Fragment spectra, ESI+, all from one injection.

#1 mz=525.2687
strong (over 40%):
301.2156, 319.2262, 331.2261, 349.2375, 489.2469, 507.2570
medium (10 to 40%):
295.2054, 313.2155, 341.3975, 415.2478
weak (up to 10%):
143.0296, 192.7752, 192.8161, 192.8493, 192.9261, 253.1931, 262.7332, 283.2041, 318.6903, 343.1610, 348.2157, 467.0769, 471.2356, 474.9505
Ion formula C27H41O10+; adduct and structure open. Estimated probability 0.99. tR 7.2 min.
Fragment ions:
- m/z 507.2570 C27H39O9+ (loss of H2O)
- m/z 489.2469 C27H37O8+ (loss of 2 H2O)
- m/z 471.2356 C27H35O7+ (loss of 3 H2O)
- m/z 415.2478 C25H35O5+
- m/z 349.2375 C21H33O4+
- m/z 331.2261 C21H31O3+
- m/z 319.2262 C20H31O3+
- m/z 313.2155 C21H29O2+
- m/z 301.2156 C20H29O2+
- m/z 295.2054 C21H27O+
- m/z 283.2041 C20H27O+

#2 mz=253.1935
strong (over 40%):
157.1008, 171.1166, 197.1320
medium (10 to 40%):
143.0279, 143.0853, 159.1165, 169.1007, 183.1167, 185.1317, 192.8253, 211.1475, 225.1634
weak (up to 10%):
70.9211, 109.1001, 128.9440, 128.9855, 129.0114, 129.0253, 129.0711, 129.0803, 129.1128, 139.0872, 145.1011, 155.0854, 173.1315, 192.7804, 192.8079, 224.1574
Ion formula C19H25+; adduct and structure open. Estimated probability 1.00. tR 7.5 min.
Fragment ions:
- m/z 225.1634 C17H21+ (loss of C2H4)
- m/z 211.1475 C16H19+ (loss of C3H6)
- m/z 197.1320 C15H17+ (loss of C4H8)
- m/z 185.1317 C14H17+ (loss of C5H8)
- m/z 183.1167 C14H15+ (loss of C5H10)
- m/z 173.1315 C13H17+ (loss of C6H8)
- m/z 171.1166 C13H15+ (loss of C6H10)
- m/z 169.1007 C13H13+ (loss of C6H12)
- m/z 159.1165 C12H15+ (loss of C7H10)
- m/z 157.1008 C12H13+ (loss of C7H12)
- m/z 155.0854 C12H11+ (loss of C7H14)
- m/z 145.1011 C11H13+
- m/z 143.0853 C11H11+
- m/z 109.1001 C8H13+

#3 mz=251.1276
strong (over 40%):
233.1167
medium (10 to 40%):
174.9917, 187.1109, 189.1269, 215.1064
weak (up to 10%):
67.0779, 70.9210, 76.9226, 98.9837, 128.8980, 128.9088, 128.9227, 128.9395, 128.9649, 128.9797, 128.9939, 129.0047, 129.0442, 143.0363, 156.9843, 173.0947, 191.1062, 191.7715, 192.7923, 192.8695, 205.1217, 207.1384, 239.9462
Ion formula C14H19O4+; adduct and structure open. This ion alone may not settle the call. Estimated probability 0.97. tR 7.9 min.
Fragment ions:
- m/z 233.1167 C14H17O3+ (loss of H2O)
- m/z 215.1064 C14H15O2+ (loss of 2 H2O)
- m/z 205.1217 C13H17O2+ (loss of CH2O2)
- m/z 191.1062 C12H15O2+ (loss of C2H4O2)
- m/z 189.1269 C13H17O+ (loss of CH2O3)
- m/z 187.1109 C13H15O+ (loss of CH2O2 + H2O)

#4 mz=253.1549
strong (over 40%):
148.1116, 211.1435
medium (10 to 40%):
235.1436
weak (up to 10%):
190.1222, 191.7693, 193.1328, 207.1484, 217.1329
Tentative composition C13H21N2O3+. Estimated probability 0.87. tR 6.8 min.
Fragment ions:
- m/z 235.1436 C13H19N2O2+ (loss of H2O)
- m/z 217.1329 C13H17N2O+ (loss of 2 H2O)
- m/z 211.1435 C11H19N2O2+ (loss of C2H2O)
- m/z 148.1116 C10H14N+

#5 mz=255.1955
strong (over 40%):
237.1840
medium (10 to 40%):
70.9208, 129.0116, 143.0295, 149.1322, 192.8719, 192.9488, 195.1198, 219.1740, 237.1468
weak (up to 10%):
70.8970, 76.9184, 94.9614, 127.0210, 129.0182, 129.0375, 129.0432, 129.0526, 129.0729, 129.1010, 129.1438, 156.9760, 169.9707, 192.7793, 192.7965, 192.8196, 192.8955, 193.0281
Ion formula C15H27O3+; adduct and structure open. Estimated probability 0.98. tR 7.1 min.
Candidates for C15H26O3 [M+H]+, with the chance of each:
- 3,4-Dihydroxydihydroagarofuran, CC1(C)OC23CC1CCC2(C)CCC(O)C3(C)O, p=0.13
- none of these, p=0.87
Fragment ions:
- m/z 237.1840 C15H25O2+ (loss of H2O)
- m/z 219.1740 C15H23O+ (loss of 2 H2O)
- m/z 149.1322 C11H17+

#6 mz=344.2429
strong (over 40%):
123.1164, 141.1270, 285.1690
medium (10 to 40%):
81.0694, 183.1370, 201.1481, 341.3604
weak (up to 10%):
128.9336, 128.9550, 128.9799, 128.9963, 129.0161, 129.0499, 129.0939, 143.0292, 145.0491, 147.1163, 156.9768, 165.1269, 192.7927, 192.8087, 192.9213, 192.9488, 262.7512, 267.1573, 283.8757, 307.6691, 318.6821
Ion formula C18H34NO5+; adduct and structure open. Estimated probability 1.00. tR 7.6 min.
Fragment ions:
- m/z 285.1690 C15H25O5+ (loss of C3H9N)
- m/z 201.1481 C11H21O3+
- m/z 183.1370 C11H19O2+
- m/z 165.1269 C11H17O+
- m/z 145.0491 C6H9O4+
- m/z 141.1270 C9H17O+
- m/z 123.1164 C9H15+
- m/z 81.0694 C6H9+

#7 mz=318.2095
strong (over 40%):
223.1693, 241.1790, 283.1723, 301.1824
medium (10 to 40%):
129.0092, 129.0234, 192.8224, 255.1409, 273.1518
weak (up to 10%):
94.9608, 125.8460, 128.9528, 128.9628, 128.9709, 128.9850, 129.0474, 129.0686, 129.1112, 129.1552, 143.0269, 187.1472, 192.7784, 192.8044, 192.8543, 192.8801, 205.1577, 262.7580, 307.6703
Ion formula C16H32NO3S+; adduct and structure open. Estimated probability 0.98. tR 7.1 min.
Fragment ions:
- m/z 301.1824 C16H29O3S+ (loss of NH3)
- m/z 283.1723 C16H27O2S+ (loss of H2O + NH3)
- m/z 273.1518 C14H25O3S+ (loss of C2H7N)
- m/z 255.1409 C14H23O2S+ (loss of C2H9NO)
- m/z 241.1790 C14H25O3+ (loss of C2H7NS)
- m/z 223.1693 C14H23O2+ (loss of C2H9NOS)
- m/z 205.1577 C14H21O+
- m/z 187.1472 C14H19+
- m/z 129.0686 C10H9+

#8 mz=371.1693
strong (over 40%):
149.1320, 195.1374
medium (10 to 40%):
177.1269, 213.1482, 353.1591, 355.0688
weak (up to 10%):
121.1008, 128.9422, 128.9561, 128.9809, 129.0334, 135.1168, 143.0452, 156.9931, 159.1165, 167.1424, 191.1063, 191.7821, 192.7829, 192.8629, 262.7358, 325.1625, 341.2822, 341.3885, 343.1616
C18H27O8+; most likely C18H26O8 as [M+H]+. No structure assigned. Estimated probability 0.72. tR 6.5 min.
Fragment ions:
- m/z 353.1591 C18H25O7+ (loss of H2O)
- m/z 213.1482 C12H21O3+
- m/z 195.1374 C12H19O2+
- m/z 177.1269 C12H17O+
- m/z 167.1424 C11H19O+
- m/z 159.1165 C12H15+
- m/z 149.1320 C11H17+

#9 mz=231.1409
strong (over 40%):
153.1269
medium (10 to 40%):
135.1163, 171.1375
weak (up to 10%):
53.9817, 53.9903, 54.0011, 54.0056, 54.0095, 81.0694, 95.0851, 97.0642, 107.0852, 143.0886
Ion formula C12H23O2S+; adduct and structure open. Estimated probability 0.99. tR 7.6 min.
Fragment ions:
- m/z 171.1375 C10H19O2+ (loss of C2H4S)
- m/z 153.1269 C10H17O+ (loss of C2H6OS)
- m/z 143.0886 C8H15S+ (loss of C4H8O2)
- m/z 135.1163 C10H15+ (loss of C2H8O2S)

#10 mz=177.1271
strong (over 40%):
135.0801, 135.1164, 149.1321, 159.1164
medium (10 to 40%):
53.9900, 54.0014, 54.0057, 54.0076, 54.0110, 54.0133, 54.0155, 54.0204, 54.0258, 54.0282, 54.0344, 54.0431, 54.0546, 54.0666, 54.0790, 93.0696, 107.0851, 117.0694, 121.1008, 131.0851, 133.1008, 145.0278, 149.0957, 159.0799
Ion formula C12H17O+; adduct and structure open. Estimated probability 1.00. tR 7.4 min.
Fragment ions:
- m/z 159.1164 C12H15+ (loss of H2O)
- m/z 149.1321 C11H17+ (loss of CO)
- m/z 149.0957 C10H13O+ (loss of C2H4)
- m/z 135.1164 C10H15+ (loss of C2H2O)
- m/z 135.0801 C9H11O+ (loss of C3H6)
- m/z 133.1008 C10H13+ (loss of C2H4O)
- m/z 131.0851 C10H11+ (loss of C2H6O)
- m/z 121.1008 C9H13+ (loss of C3H4O)
- m/z 117.0694 C9H9+ (loss of C3H8O)
- m/z 107.0851 C8H11+ (loss of C4H6O)
- m/z 93.0696 C7H9+ (loss of C5H8O)

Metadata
Source: Homo sapiens
Instrument: LTQ Orbitrap
Time: 48 h
Treatment: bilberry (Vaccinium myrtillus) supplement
Material: urine
Method: positive ionization, DDA, LTQ Orbitrap
Title: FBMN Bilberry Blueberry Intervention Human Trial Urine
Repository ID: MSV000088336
